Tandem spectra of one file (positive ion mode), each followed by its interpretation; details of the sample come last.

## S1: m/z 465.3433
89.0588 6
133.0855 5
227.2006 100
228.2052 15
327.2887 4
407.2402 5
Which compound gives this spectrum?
The ion is C24H49O8+. This ion alone may not settle the call. Observed at 275 s.
Peak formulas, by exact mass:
  327.2887 = C20H39O3+
  227.2006 = C14H27O2+
  133.0855 = C6H13O3+
  89.0588 = C4H9O2+

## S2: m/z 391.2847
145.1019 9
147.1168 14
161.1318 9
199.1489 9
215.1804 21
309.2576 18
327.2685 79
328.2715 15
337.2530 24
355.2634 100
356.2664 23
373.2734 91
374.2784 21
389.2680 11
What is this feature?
[M+H]+ of C24H38O4. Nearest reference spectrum 12-Ketolithocholic acid, CC(CCC(=O)O)C1CCC2C3CCC4CC(O)CCC4(C)C3CC(=O)C12C; the fit is partial, so an isomer is as likely. Observed at 210 s.
Peak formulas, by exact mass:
  373.2734 = C24H37O3+ (H2O lost)
  355.2634 = C24H35O2+ (2 H2O lost)
  337.2530 = C24H33O+ (3 H2O lost)
  327.2685 = C23H35O+ (CH2O2 + H2O lost)
  309.2576 = C23H33+ (CH6O4 lost)
  199.1489 = C15H19+
  161.1318 = C12H17+
  147.1168 = C11H15+
  145.1019 = C11H13+

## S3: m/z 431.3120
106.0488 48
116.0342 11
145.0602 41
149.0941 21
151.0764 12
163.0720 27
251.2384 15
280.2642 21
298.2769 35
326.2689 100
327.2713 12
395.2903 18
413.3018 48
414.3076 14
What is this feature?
C22H43N2O6+; most likely C22H42N2O6 as [M+H]+. No structure assigned. Likely class: Carboxylic acids and derivatives. Observed at 260 s.
Candidates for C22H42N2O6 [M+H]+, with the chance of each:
  N-3-hydroxy-13-methyl-hexadecanoyl glycyl-serine, CC(C)CCCCCCCCCCCC(O)CC(=O)NCC(=O)NC(CO)C(=O)O (0.46)
  CCCCCCCCCCCCCCC(O)CC(=O)NCC(=O)NC(CO)C(=O)O (in silico) (0.04)
  not listed (0.50)
Peak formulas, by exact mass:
  413.3018 = C22H41N2O5+ (H2O lost)
  395.2903 = C22H39N2O4+ (2 H2O lost)
  326.2689 = C19H36NO3+
  280.2642 = C18H34NO+
  163.0720 = C5H11N2O4+
  145.0602 = C5H9N2O3+
  116.0342 = C4H6NO3+
  106.0488 = C3H8NO3+

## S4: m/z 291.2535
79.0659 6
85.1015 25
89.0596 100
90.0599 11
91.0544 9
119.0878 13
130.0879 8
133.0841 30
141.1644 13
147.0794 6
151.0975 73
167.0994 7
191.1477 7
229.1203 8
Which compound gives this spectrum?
C16H35O4+; most likely C16H34O4 as [M+H]+. No structure assigned. Observed at 257 s.
Candidates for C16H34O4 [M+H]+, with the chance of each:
  2-[2-(2-decoxyethoxy)ethoxy]ethanol, CCCCCCCCCCOCCOCCOCCO (0.39)
  2-[2-[2-(3-methylnonoxy)ethoxy]ethoxy]ethanol, CCCCCCC(C)CCOCCOCCOCCO (0.04)
  2-[2-[2-(6-methylnonoxy)ethoxy]ethoxy]ethanol, CCCC(C)CCCCCOCCOCCOCCO (0.04)
  not listed (0.53)
Peak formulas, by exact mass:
  141.1644 = C10H21+
  91.0544 = C7H7+
  85.1015 = C6H13+

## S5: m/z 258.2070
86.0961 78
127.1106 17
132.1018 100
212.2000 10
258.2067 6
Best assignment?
C14H28NO3+; most likely C14H27NO3 as [M+H]+. No structure assigned. Observed at 211 s.
Candidates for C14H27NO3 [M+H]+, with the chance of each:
  Leu-C8:0, CCCCCCCC(=O)NC(CC(C)C)C(=O)O (0.14)
  3-methyl-2-(octanoylamino)pentanoic acid, CCCCCCCC(=O)NC(C(=O)O)C(C)CC (in silico) (0.06)
  not listed (0.80)
Peak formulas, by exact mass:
  258.2067 = precursor
  212.2000 = C13H26NO+ (CH2O2 lost)
  132.1018 = C6H14NO2+
  86.0961 = C5H12N+

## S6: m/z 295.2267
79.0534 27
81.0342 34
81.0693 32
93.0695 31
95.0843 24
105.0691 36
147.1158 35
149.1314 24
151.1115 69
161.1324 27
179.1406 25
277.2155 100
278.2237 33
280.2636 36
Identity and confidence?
The ion is C18H31O3+. Observed at 279 s.
Peak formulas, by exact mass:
  278.2237 = C18H30O2+•
  277.2155 = C18H29O2+ (H2O lost)
  161.1324 = C12H17+
  151.1115 = C10H15O+
  149.1314 = C11H17+
  147.1158 = C11H15+
  105.0691 = C8H9+
  93.0695 = C7H9+
  81.0693 = C6H9+
  81.0342 = C5H5O+
  79.0534 = C6H7+

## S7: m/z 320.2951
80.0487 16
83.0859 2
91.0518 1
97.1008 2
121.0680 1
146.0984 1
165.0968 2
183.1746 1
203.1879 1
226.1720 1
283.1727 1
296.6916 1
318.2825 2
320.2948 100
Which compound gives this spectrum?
The ion is C21H38NO+. Observed at 232 s.
Peak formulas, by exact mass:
  320.2948 = precursor
  183.1746 = C12H23O+
  97.1008 = C7H13+
  83.0859 = C6H11+
  80.0487 = C5H6N+

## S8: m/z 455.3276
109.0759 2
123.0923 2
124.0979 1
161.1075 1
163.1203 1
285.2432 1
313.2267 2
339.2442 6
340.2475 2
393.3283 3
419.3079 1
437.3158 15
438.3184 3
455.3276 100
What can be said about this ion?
Ion C28H43N2O3+; neutral C28H42N2O3, RDBE 9; structure open. Observed at 208 s.
Peak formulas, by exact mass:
  455.3276 = precursor
  437.3158 = C28H41N2O2+ (H2O lost)
  339.2442 = C22H31N2O+
  313.2267 = C20H29N2O+
  285.2432 = C17H33O3+
  161.1075 = C10H13N2+
  123.0923 = C7H11N2+
  109.0759 = C6H9N2+

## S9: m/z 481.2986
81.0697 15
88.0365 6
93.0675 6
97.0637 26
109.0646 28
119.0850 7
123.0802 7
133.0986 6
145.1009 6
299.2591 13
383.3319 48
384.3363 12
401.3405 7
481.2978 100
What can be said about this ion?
C27H45O5S+; most likely C27H44O5S as [M+H]+. No structure assigned. Observed at 225 s.
Peak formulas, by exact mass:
  481.2978 = precursor
  401.3405 = C27H45O2+ (SO3 lost)
  383.3319 = C27H43O+ (H2O4S lost)
  299.2591 = C18H35O3+
  145.1009 = C11H13+
  123.0802 = C8H11O+
  119.0850 = C9H11+
  109.0646 = C7H9O+
  81.0697 = C6H9+

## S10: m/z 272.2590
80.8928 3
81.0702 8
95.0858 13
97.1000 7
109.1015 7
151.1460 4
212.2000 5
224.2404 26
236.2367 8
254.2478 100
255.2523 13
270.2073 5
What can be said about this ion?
C16H34NO2+; most likely C16H33NO2 as [M+H]+. No structure assigned. Observed at 260 s.
Peak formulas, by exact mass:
  254.2478 = C16H32NO+ (H2O lost)
  236.2367 = C16H30N+ (2 H2O lost)
  212.2000 = C13H26NO+ (C3H8O lost)
  109.1015 = C8H13+
  95.0858 = C7H11+
  81.0702 = C6H9+

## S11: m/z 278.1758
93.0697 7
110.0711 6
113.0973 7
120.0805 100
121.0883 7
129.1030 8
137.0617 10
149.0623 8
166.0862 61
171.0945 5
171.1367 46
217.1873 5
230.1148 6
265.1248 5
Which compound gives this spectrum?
C16H24NO3+; most likely C16H23NO3 as [M+H]+. No structure assigned. Observed at 201 s.
Candidates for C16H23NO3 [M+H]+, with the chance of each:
  Phe-C7:0, CCCCCCC(=O)NC(Cc1ccccc1)C(=O)O (0.10)
  not listed (0.90)
Peak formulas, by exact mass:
  166.0862 = C9H12NO2+
  120.0805 = C8H10N+
  93.0697 = C7H9+

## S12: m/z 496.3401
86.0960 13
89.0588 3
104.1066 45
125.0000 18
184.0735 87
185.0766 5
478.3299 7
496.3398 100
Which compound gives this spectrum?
LPC 16:0, C24H50NO7P, [M+H]+; lysophosphatidylcholine by its class-specific fragments. Observed at 270 s.
Peak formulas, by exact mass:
  496.3398 = precursor
  478.3299 = C24H49NO6P+ (H2O lost)
  184.0735 = C5H15NO4P+
  125.0000 = C2H6O4P+
  104.1066 = C5H14NO+
  86.0960 = C5H12N+

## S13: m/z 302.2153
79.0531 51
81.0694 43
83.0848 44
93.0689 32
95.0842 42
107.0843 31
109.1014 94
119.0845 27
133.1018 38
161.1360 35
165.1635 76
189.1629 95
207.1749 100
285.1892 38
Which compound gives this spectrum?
The ion is C16H32NO2S+. Observed at 249 s.
Peak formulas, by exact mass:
  285.1892 = C16H29O2S+ (NH3 lost)
  207.1749 = C14H23O+ (C2H9NOS lost)
  189.1629 = C14H21+
  165.1635 = C12H21+
  161.1360 = C9H21S+
  133.1018 = C10H13+
  119.0845 = C9H11+
  109.1014 = C8H13+
  93.0689 = C7H9+
  83.0848 = C6H11+
  81.0694 = C6H9+

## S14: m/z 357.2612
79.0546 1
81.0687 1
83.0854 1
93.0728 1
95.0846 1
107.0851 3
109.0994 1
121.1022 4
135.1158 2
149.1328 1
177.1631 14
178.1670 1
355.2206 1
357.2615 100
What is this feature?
C18H38NaO5+; most likely C18H38O5 as [M+Na]+. No structure assigned. Likely class: Organooxygen compounds. This ion alone may not settle the call. Observed at 249 s.
Peak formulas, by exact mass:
  357.2615 = precursor
  177.1631 = C13H21+
  149.1328 = C11H17+
  135.1158 = C10H15+
  107.0851 = C8H11+
  95.0846 = C7H11+
  79.0546 = C6H7+

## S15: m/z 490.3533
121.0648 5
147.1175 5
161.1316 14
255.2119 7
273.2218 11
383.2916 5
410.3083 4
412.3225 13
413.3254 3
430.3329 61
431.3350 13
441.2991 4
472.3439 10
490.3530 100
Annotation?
C29H48NO5+; most likely C29H47NO5 as [M+H]+. No structure assigned. Observed at 198 s.
Candidates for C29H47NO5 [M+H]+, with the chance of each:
  CC(=O)OC1CC(CO)CNC12OC1CC3C4CCC5CC(O)CCC5(C)C4CCC3(C)C1C2C (in silico) (0.15)
  CC(=O)OC1CCC2(C)C(CCC3C2CCC2(C)C3CC3OC4(NCC(CO)CC4O)C(C)C32)C1 (in silico) (0.03)
  not listed (0.82)
Peak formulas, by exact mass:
  490.3530 = precursor
  472.3439 = C29H46NO4+ (H2O lost)
  441.2991 = C28H41O4+ (CH7NO lost)
  430.3329 = C27H44NO3+ (C2H4O2 lost)
  412.3225 = C27H42NO2+ (C2H6O3 lost)
  273.2218 = C19H29O+
  161.1316 = C12H17+
  147.1175 = C11H15+
  121.0648 = C8H9O+

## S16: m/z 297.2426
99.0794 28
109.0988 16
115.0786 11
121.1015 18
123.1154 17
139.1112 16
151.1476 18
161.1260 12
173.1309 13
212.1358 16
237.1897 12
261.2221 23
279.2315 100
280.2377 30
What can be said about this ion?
The ion is C18H33O3+. Observed at 226 s.
Peak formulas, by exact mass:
  279.2315 = C18H31O2+ (H2O lost)
  261.2221 = C18H29O+ (2 H2O lost)
  151.1476 = C11H19+
  139.1112 = C9H15O+
  121.1015 = C9H13+
  99.0794 = C6H11O+

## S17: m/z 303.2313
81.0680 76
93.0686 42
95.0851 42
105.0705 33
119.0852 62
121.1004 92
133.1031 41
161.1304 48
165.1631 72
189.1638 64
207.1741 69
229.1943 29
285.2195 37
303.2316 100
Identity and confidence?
The ion is C20H31O2+. Observed at 253 s.
Peak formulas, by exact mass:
  303.2316 = precursor
  229.1943 = C17H25+ (C3H6O2 lost)
  207.1741 = C14H23O+ (C6H8O lost)
  189.1638 = C14H21+
  165.1631 = C12H21+
  121.1004 = C9H13+
  119.0852 = C9H11+
  105.0705 = C8H9+
  95.0851 = C7H11+

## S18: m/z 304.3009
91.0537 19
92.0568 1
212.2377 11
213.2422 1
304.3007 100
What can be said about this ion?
Benzododecinium, CCCCCCCCCCCC[N+](C)(C)Cc1ccccc1 or a close isomer (C21H38N, [M]+). Observed at 310 s.
Candidates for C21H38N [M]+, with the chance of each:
  Benzododecinium, CCCCCCCCCCCC[N+](C)(C)Cc1ccccc1 (0.97)
  not listed (0.03)
Peak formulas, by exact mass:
  304.3007 = precursor
  212.2377 = C14H30N+ (C7H8 lost)
  91.0537 = C7H7+

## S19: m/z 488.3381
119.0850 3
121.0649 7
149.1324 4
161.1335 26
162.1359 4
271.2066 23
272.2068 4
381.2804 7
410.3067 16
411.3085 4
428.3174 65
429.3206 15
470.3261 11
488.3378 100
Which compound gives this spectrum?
C29H46NO5+; most likely C29H45NO5 as [M+H]+. No structure assigned. Observed at 207 s.
Peak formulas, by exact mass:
  488.3378 = precursor
  470.3261 = C29H44NO4+ (H2O lost)
  428.3174 = C27H42NO3+ (C2H4O2 lost)
  410.3067 = C27H40NO2+ (C2H6O3 lost)
  271.2066 = C19H27O+
  149.1324 = C11H17+
  121.0649 = C8H9O+
  119.0850 = C9H11+

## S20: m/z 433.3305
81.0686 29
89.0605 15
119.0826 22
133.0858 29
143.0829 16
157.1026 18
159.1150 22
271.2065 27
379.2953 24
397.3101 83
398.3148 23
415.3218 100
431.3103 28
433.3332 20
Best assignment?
The ion is C27H45O4+. Observed at 228 s.
Peak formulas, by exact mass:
  433.3332 = precursor
  415.3218 = C27H43O3+ (H2O lost)
  397.3101 = C27H41O2+ (2 H2O lost)
  271.2065 = C19H27O+

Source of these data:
Source: Homo sapiens
Instrument: maXis
Study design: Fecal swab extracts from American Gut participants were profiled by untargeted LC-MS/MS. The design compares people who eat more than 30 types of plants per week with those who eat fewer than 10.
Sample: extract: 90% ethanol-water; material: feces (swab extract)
Study: AMG Veg 500 09222016
Keywords: fecal, American Gut, plant eaters
